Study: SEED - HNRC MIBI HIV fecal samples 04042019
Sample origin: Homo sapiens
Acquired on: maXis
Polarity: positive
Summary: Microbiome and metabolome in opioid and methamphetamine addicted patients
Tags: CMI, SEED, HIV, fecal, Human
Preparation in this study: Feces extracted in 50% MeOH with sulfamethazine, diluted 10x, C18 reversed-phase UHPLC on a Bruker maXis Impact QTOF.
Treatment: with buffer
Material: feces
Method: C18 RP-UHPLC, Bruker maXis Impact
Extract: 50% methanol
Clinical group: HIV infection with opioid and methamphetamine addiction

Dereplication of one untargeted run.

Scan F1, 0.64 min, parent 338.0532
71.063	5
113.020	10
138.012	3	C5H4N3S+
147.006	3	C4H7N2S2+ (C4H9N5O2S lost)
155.040	63	C5H7N4S+ (C3H9N3O2S2 lost)
156.043	7
172.000	4	C5H6N3S2+ (C3H10N4O2S lost)
189.027	100	C5H9N4S2+ (C3H7N3O2S lost)
190.029	9
191.024	7
Interpretation: Putatively famotidine (C8H15N7O2S3, [M+H]+): NC(N)=Nc1nc(CSCCC(N)=NS(N)(=O)=O)cs1. Class: Organoheterocyclic compounds / Azoles.

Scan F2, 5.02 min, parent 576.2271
343.067	3
344.050	48
345.053	10
346.049	16
362.061	20
363.064	7
364.059	9
404.146	6
429.139	3
430.123	100
431.127	24
432.120	25	C27H15FN3O2+ (C4H12N6 lost)
433.120	5
447.142	4
448.132	91
449.137	24
450.132	35
451.142	4
475.301	3
513.196	10	C30H22FN8+ (CH5NO2 lost)
514.197	8	C29H21FN9+ (C2H6O2 lost)
515.194	4
531.211	3
560.221	5
576.226	61	C31H27FN9O2+ (precursor)
Interpretation: Formula only (level 4): C31H26FN9O2, [M+H]+.

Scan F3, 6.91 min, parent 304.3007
80.051	21	C5H6N+
81.054	2
251.078	1
304.300	100	C21H38N+ (precursor)
Interpretation: Composition C21H38N+; not identified further. Likely class: Pyridines and derivatives.

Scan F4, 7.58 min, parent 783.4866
115.075	2	C6H11O2+
116.081	1
165.092	1	C10H13O2+
713.448	1
779.522	1
780.534	1
783.487	100	C40H72NaO13+ (precursor)
Interpretation: Ion C40H72NaO13+, likely [M+Na]+ of C40H72O13; structure open. This ion alone may not settle the call.

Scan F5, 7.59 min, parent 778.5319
115.077	100	C6H11O2+
116.080	4
121.065	5	C8H9O+
133.087	7	C6H13O3+
147.083	5	C10H11O+
159.104	6
165.092	4
233.190	13	C16H25O+
247.154	4	C12H23O5+
259.209	3
277.219	17	C18H29O2+
278.219	6
303.226	3
778.531	57	C40H76NO13+ (precursor)
Interpretation: Ion C40H76NO13+, likely [M+NH4]+ of C40H72O13; structure open.
Possible structures for C40H72O13 [M+NH4]+ (probability): 48% CCCCCCCCc1ccc(OCCOCCOCCOCCOCCOCCOCCOCCOCCOCCOCCOC(=O)CCC)cc1; 5% CCCC(=O)OCCOCCOCCOCCOCCOCCOCCOCCOCCOCCOCCOc1ccc(C(C)(C)CC(C)(C)C)cc1 (in silico); 47% something else

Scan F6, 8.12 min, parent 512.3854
107.086	4	C8H11+
109.102	3
128.954	5
131.086	3
133.102	8	C10H13+
137.132	3
142.027	100	C2H9NO4P+
143.029	4
147.117	16	C11H15+
149.133	4
161.134	10	C12H17+
165.167	3
175.149	8	C13H19+
179.183	4
189.164	4
193.197	4
229.196	6	C17H25+
259.245	3
369.353	29	C27H45+ (C2H10NO4P lost)
370.357	8
Interpretation: Ion C29H55NO4P+, likely [M+H]+ of C29H54NO4P; structure open. Likely class: Steroids and steroid derivatives.
Possible structures for C29H54NO4P [M+H]+ (probability): 16% CC(C)CCCC(C)C1CCC2C3CCC4CC(OP(=O)(O)OCCN)CCC4(C)C3CCC12C (in silico); 84% something else

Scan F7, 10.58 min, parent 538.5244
236.240	16
237.244	3
252.271	11	C17H34N+
264.272	100	C18H34N+
265.275	23
282.283	20	C18H36NO+
283.287	5
Interpretation: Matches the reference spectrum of Cer 18:1;O2/16:0: C34H67NO3, ion [M+H]+. Class: ceramide.

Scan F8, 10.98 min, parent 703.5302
149.048	4
223.067	4
299.066	7
341.279	4
342.286	6
356.075	4
361.236	6	C20H34NaO4+
417.316	4
418.325	6
419.258	100	C26H36NaO3+
420.263	24
421.265	7
625.410	6
701.514	20
703.533	20	C44H72NaO5+ (precursor)
Interpretation: Composition C44H72NaO5+; not identified further. This ion alone may not settle the call.
